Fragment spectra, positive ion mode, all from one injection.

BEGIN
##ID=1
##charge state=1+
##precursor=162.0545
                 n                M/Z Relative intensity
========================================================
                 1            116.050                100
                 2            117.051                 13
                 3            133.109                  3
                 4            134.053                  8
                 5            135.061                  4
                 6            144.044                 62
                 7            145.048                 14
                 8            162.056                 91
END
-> Likely formula C9H7NO2 ([M+H]+, ion C9H8NO2+). (p = 0.95). Retention 2.5 min.
Ranked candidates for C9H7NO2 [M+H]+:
2,4-Quinolinediol, Oc1cc(O)c2ccccc2n1 0.21
2,8-Quinolinediol, O=c1ccc2cccc(O)c2[nH]1 0.06
quinoline-2,6-diol, Oc1ccc2nc(O)ccc2c1 0.04
7-hydroxy-1H-quinolin-2-one, O=c1ccc2ccc(O)cc2[nH]1 0.04
not listed 0.65
Peak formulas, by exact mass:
116.050 = C8H6N+ loss of CH2O2
144.044 = C9H6NO+ loss of H2O
162.056 = C9H8NO2+ (precursor)

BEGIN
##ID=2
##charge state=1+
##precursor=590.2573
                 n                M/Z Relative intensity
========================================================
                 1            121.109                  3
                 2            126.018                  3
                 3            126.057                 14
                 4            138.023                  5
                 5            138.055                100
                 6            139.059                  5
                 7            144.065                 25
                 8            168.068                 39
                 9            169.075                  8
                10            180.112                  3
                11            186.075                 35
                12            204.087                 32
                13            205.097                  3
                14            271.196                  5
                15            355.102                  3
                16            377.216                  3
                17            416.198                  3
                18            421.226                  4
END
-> Ion formula C27H44NO11S+; adduct and structure open. Class: Steroids and steroid derivatives. (p = 0.92). Retention 3.4 min.
Peak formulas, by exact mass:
138.023 = C3H8NO3S+
138.055 = C7H8NO2+
144.065 = C6H10NO3+
168.068 = C5H14NO3S+
186.075 = C8H12NO4+
204.087 = C8H14NO5+

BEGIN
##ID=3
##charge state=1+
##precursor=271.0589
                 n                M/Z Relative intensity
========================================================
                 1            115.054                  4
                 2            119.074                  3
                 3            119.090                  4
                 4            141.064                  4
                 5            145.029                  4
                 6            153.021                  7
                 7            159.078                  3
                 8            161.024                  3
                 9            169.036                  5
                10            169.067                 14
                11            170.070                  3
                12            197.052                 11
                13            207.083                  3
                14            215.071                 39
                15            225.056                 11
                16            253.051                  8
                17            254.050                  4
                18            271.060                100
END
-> Ion formula C15H11O5+; adduct and structure open. (p = 0.99). Retention 3.5 min.
Peak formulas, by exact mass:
115.054 = C9H7+
145.029 = C9H5O2+
161.024 = C9H5O3+
215.071 = C13H11O3+ loss of C2O2
225.056 = C14H9O3+ loss of CH2O2
253.051 = C15H9O4+ loss of H2O
271.060 = C15H11O5+ (precursor)

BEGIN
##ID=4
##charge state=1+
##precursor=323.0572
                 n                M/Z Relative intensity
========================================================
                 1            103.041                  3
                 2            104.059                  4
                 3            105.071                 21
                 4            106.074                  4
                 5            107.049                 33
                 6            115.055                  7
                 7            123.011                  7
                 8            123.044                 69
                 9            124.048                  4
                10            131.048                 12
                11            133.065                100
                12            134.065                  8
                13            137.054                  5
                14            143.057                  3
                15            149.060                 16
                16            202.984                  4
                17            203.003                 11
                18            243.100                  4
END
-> Likely formula C15H14O6S ([M+H]+, ion C15H15O6S+). (p = 0.94). Retention 3.7 min.
Ranked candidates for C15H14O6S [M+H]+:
O=S(=O)(O)Oc1ccc(C2COc3cc(O)ccc3C2)cc1 0.31
not listed 0.69
Peak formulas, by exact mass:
105.071 = C8H9+
107.049 = C7H7O+
115.055 = C9H7+
123.011 = C3H7O3S+
123.044 = C7H7O2+
131.048 = C9H7O+
133.065 = C9H9O+
149.060 = C9H9O2+
203.003 = C7H7O5S+
243.100 = C15H15O3+ loss of SO3

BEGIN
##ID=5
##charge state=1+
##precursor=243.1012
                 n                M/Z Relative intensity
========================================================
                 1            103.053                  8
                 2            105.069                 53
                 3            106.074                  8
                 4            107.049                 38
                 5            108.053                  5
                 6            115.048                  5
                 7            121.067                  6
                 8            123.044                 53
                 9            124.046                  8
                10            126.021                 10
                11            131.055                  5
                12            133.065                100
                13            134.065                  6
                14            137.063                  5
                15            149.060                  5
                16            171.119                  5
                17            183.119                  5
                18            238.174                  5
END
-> Likely formula C15H14O3 ([M+H]+, ion C15H15O3+). (p = 0.95). Retention 4.2 min.
Ranked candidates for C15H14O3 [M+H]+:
Equol, Oc1ccc(C2COc3cc(O)ccc3C2)cc1 0.30
3-(3-hydroxyphenyl)-3,4-dihydro-2H-1-benzopyran-7-ol, Oc1cccc(C2COc3cc(O)ccc3C2)c1 0.04
not listed 0.66
Peak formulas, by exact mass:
103.053 = C8H7+
105.069 = C8H9+
107.049 = C7H7O+
123.044 = C7H7O2+
133.065 = C9H9O+
149.060 = C9H9O2+ loss of C6H6O

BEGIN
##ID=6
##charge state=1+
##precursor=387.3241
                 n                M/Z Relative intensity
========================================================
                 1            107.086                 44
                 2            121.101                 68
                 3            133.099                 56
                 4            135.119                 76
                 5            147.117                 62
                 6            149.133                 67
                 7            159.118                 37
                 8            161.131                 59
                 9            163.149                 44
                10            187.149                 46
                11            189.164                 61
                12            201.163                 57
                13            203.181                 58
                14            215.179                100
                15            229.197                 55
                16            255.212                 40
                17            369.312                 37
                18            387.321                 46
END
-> Ion formula C26H43O2+; adduct and structure open. (p = 1.00). Retention 5.5 min.
Ranked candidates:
CC(O)C(O)CCC(C)C1CCC2C3C(O)CC4CC(O)CCC4(C)C3CCC12C as [M+H-2H2O]+ (in silico) 0.08
CCC(=O)CCC(C)C1CCC2C3CC=C4CC(O)CCC4(C)C3CCC12C as [M+H]+ 0.04
CC(CCC(O)CCO)C1CCC2C3C(O)CC4CC(O)CCC4(C)C3CCC12C as [M+H-2H2O]+ (in silico) 0.04
CC(=O)CCCC(C)C1CCC2C3CC=C4CC(O)CCC4(C)C3CCC12C as [M+H]+ 0.03
not listed 0.81
Peak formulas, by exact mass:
107.086 = C8H11+
121.101 = C9H13+
133.099 = C10H13+
147.117 = C11H15+
149.133 = C11H17+
159.118 = C12H15+
161.131 = C12H17+
163.149 = C12H19+
187.149 = C14H19+
189.164 = C14H21+
201.163 = C15H21+
203.181 = C15H23+
215.179 = C16H23+
255.212 = C19H27+
369.312 = C26H41O+ loss of H2O
387.321 = C26H43O2+ (precursor)

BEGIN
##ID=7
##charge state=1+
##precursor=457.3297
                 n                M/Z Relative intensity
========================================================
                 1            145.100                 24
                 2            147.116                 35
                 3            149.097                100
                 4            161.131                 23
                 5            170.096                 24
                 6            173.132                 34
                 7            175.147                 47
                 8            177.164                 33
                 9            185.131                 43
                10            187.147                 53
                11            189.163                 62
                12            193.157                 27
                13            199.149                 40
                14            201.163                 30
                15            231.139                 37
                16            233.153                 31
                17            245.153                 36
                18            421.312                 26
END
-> Ion formula C29H45O4+; adduct and structure open. (p = 1.00). Retention 6.1 min.
Peak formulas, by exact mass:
145.100 = C11H13+
147.116 = C11H15+
149.097 = C10H13O+
173.132 = C13H17+
175.147 = C13H19+
177.164 = C13H21+
185.131 = C14H17+
187.147 = C14H19+
189.163 = C14H21+
193.157 = C13H21O+
199.149 = C15H19+
201.163 = C15H21+
231.139 = C15H19O2+
233.153 = C15H21O2+
245.153 = C16H21O2+
421.312 = C29H41O2+ loss of 2 H2O

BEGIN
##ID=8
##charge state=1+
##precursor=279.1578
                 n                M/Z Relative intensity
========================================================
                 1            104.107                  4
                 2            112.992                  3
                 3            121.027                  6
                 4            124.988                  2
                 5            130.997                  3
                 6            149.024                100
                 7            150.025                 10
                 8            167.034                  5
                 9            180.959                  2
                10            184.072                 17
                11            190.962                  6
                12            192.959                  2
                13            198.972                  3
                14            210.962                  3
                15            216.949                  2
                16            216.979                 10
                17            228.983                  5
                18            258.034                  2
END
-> Likely formula C16H22O4 ([M+H]+, ion C16H23O4+). (p = 0.97). Retention 6.4 min.
Peak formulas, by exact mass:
121.027 = C7H5O2+
149.024 = C8H5O3+
167.034 = C8H7O4+

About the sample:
Source given for the study: animalia
MS platform: maXis
Preparation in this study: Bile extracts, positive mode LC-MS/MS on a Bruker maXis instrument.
Method: positive mode LC-MS/MS, maXis
Material: bile
Study: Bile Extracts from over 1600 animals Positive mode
Tags: Bile Acids, Animals, Bile Salts
Accession: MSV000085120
